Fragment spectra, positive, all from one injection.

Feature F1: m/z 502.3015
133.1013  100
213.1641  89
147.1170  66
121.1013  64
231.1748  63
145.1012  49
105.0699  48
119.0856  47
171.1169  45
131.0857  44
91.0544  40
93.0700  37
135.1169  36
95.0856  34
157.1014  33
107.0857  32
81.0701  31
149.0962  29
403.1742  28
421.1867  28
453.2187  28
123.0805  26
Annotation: Likely formula C25H40O9 ([M+NH4]+, ion C25H44NO9+). Estimated probability 0.92. Retention 565 s.
Assigned peaks: 81.0701 C6H9+ | 91.0544 C7H7+ | 93.0700 C7H9+ | 95.0856 C7H11+ | 105.0699 C8H9+ | 107.0857 C8H11+ | 119.0856 C9H11+ | 121.1013 C9H13+ | 123.0805 C8H11O+ | 131.0857 C10H11+ | 133.1013 C10H13+ | 135.1169 C10H15+ | 145.1012 C11H13+ | 147.1170 C11H15+ | 149.0962 C10H13O+ | 157.1014 C12H13+ | 171.1169 C13H15+ | 213.1641 C16H21+ | 231.1748 C16H23O+

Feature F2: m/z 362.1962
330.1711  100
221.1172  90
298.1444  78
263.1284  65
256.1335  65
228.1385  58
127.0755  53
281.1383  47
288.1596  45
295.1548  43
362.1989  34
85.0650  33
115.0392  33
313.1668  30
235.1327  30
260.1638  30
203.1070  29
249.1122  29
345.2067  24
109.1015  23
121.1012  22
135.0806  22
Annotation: Ion formula C20H28NO5+; adduct and structure open. Estimated probability 0.99. Retention 565 s.
Assigned peaks: 85.0650 C5H9O+ | 109.1015 C8H13+ | 115.0392 C5H7O3+ | 121.1012 C9H13+ | 127.0755 C7H11O2+ | 135.0806 C9H11O+ | 203.1070 C13H15O2+ | 221.1172 C13H17O3+ | 228.1385 C15H18NO+ | 235.1327 C14H19O3+ | 249.1122 C14H17O4+ | 256.1335 C16H18NO2+ | 260.1638 C16H22NO2+ | 263.1284 C15H19O4+ loss of C5H9NO | 281.1383 C15H21O5+ loss of C5H7N | 288.1596 C17H22NO3+ loss of C3H6O2 | 295.1548 C16H23O5+ loss of C4H5N | 298.1444 C18H20NO3+ loss of C2H8O2 | 313.1668 C19H23NO3+• | 330.1711 C19H24NO4+ loss of CH4O | 362.1989 C20H28NO5+ (precursor)

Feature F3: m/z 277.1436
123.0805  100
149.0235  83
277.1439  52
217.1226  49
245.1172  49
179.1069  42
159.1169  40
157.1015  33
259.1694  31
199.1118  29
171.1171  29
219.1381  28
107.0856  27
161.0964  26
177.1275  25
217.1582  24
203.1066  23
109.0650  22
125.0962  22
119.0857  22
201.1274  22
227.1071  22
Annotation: Ion formula C16H21O4+; adduct and structure open. Estimated probability 1.00. Retention 566 s.
Assigned peaks: 107.0856 C8H11+ | 109.0650 C7H9O+ | 119.0857 C9H11+ | 123.0805 C8H11O+ | 125.0962 C8H13O+ | 149.0235 C8H5O3+ | 157.1015 C12H13+ | 159.1169 C12H15+ | 161.0964 C11H13O+ | 171.1171 C13H15+ | 177.1275 C12H17O+ | 179.1069 C11H15O2+ loss of C5H6O2 | 199.1118 C14H15O+ loss of C2H6O3 | 201.1274 C14H17O+ loss of C2H4O3 | 203.1066 C13H15O2+ loss of C3H6O2 | 217.1226 C14H17O2+ loss of C2H4O2 | 219.1381 C14H19O2+ loss of C2H2O2 | 227.1071 C15H15O2+ loss of CH6O2 | 245.1172 C15H17O3+ loss of CH4O | 277.1439 C16H21O4+ (precursor)

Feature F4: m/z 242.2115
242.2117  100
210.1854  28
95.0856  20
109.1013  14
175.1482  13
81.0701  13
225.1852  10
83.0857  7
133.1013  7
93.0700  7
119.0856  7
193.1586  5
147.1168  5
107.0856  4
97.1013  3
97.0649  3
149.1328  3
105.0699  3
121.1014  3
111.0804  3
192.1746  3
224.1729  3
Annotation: Ion formula C14H28NO2+; adduct and structure open. Estimated probability 1.00. Retention 566 s.
Assigned peaks: 81.0701 C6H9+ | 83.0857 C6H11+ | 93.0700 C7H9+ | 95.0856 C7H11+ | 97.0649 C6H9O+ | 97.1013 C7H13+ | 105.0699 C8H9+ | 107.0856 C8H11+ | 109.1013 C8H13+ | 111.0804 C7H11O+ | 119.0856 C9H11+ | 121.1014 C9H13+ | 133.1013 C10H13+ | 147.1168 C11H15+ loss of C3H13NO2 | 149.1328 C11H17+ loss of C3H11NO2 | 175.1482 C13H19+ loss of CH9NO2 | 192.1746 C13H22N+ loss of CH6O2 | 193.1586 C13H21O+ loss of CH7NO | 210.1854 C13H24NO+ loss of CH4O | 225.1852 C14H25O2+ loss of NH3 | 242.2117 C14H28NO2+ (precursor)

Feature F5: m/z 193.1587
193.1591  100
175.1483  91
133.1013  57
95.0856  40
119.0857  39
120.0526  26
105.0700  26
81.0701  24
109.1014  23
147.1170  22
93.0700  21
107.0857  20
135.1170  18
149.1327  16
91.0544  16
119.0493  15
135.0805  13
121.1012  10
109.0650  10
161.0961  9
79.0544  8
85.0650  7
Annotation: Ion formula C13H21O+; adduct and structure open. May be an in-source fragment. Estimated probability 1.00. Retention 566 s.
Assigned peaks: 79.0544 C6H7+ | 81.0701 C6H9+ | 85.0650 C5H9O+ | 91.0544 C7H7+ | 93.0700 C7H9+ | 95.0856 C7H11+ loss of C6H10O | 105.0700 C8H9+ loss of C5H12O | 107.0857 C8H11+ loss of C5H10O | 109.0650 C7H9O+ loss of C6H12 | 109.1014 C8H13+ loss of C5H8O | 119.0857 C9H11+ loss of C4H10O | 121.1012 C9H13+ loss of C4H8O | 133.1013 C10H13+ loss of C3H8O | 135.0805 C9H11O+ loss of C4H10 | 135.1170 C10H15+ loss of C3H6O | 147.1170 C11H15+ loss of C2H6O | 149.1327 C11H17+ loss of C2H4O | 175.1483 C13H19+ loss of H2O | 193.1591 C13H21O+ (precursor)

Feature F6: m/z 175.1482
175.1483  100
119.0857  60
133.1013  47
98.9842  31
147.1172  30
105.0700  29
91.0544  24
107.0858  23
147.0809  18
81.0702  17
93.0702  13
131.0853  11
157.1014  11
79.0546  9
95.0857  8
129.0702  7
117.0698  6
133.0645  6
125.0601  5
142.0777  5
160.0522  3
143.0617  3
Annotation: Ion formula C13H19+; adduct and structure open. May be an in-source fragment. Estimated probability 0.98. Retention 567 s.
Assigned peaks: 79.0546 C6H7+ loss of C7H12 | 81.0702 C6H9+ loss of C7H10 | 91.0544 C7H7+ loss of C6H12 | 93.0702 C7H9+ loss of C6H10 | 95.0857 C7H11+ loss of C6H8 | 105.0700 C8H9+ loss of C5H10 | 107.0858 C8H11+ loss of C5H8 | 117.0698 C9H9+ loss of C4H10 | 119.0857 C9H11+ loss of C4H8 | 131.0853 C10H11+ loss of C3H8 | 133.1013 C10H13+ loss of C3H6 | 147.1172 C11H15+ loss of C2H4 | 175.1483 C13H19+ (precursor)

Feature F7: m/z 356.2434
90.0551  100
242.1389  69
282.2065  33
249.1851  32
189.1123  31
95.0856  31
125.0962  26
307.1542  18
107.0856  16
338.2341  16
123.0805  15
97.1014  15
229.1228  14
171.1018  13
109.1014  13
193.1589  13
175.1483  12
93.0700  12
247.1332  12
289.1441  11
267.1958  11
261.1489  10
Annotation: Likely formula C19H33NO5 ([M+H]+, ion C19H34NO5+). Likely class: Carboxylic acids and derivatives. Estimated probability 0.89. Retention 567 s.
Assigned peaks: 90.0551 C3H8NO2+ | 93.0700 C7H9+ | 95.0856 C7H11+ | 97.1014 C7H13+ | 107.0856 C8H11+ | 109.1014 C8H13+ | 123.0805 C8H11O+ | 125.0962 C8H13O+ | 171.1018 C9H15O3+ | 175.1483 C13H19+ | 189.1123 C9H17O4+ | 193.1589 C13H21O+ | 242.1389 C12H20NO4+ | 249.1851 C16H25O2+ | 261.1489 C16H21O3+ loss of C3H13NO2 | 267.1958 C16H27O3+ loss of C3H7NO2 | 282.2065 C16H28NO3+ loss of C3H6O2

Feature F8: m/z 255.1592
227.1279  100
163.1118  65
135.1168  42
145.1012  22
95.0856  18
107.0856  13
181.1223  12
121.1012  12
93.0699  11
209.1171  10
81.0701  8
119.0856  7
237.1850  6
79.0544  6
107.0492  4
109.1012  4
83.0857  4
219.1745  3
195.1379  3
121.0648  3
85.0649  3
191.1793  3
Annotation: Likely formula C14H22O4 ([M+H]+, ion C14H23O4+). Estimated probability 0.98. Retention 568 s.
Assigned peaks: 79.0544 C6H7+ | 81.0701 C6H9+ | 93.0699 C7H9+ | 95.0856 C7H11+ | 107.0492 C7H7O+ | 107.0856 C8H11+ | 119.0856 C9H11+ | 121.1012 C9H13+ | 135.1168 C10H15+ | 145.1012 C11H13+ | 163.1118 C11H15O+ loss of C3H8O3 | 181.1223 C11H17O2+ loss of C3H6O2 | 209.1171 C12H17O3+ loss of C2H6O | 227.1279 C12H19O4+ loss of C2H4

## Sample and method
MS platform: Q Exactive
Run type: standard
Material: DOM standard
Study: Moorea2021 Diel PearlJam Recharge
Keywords: Coral reefs, DOM
Accession: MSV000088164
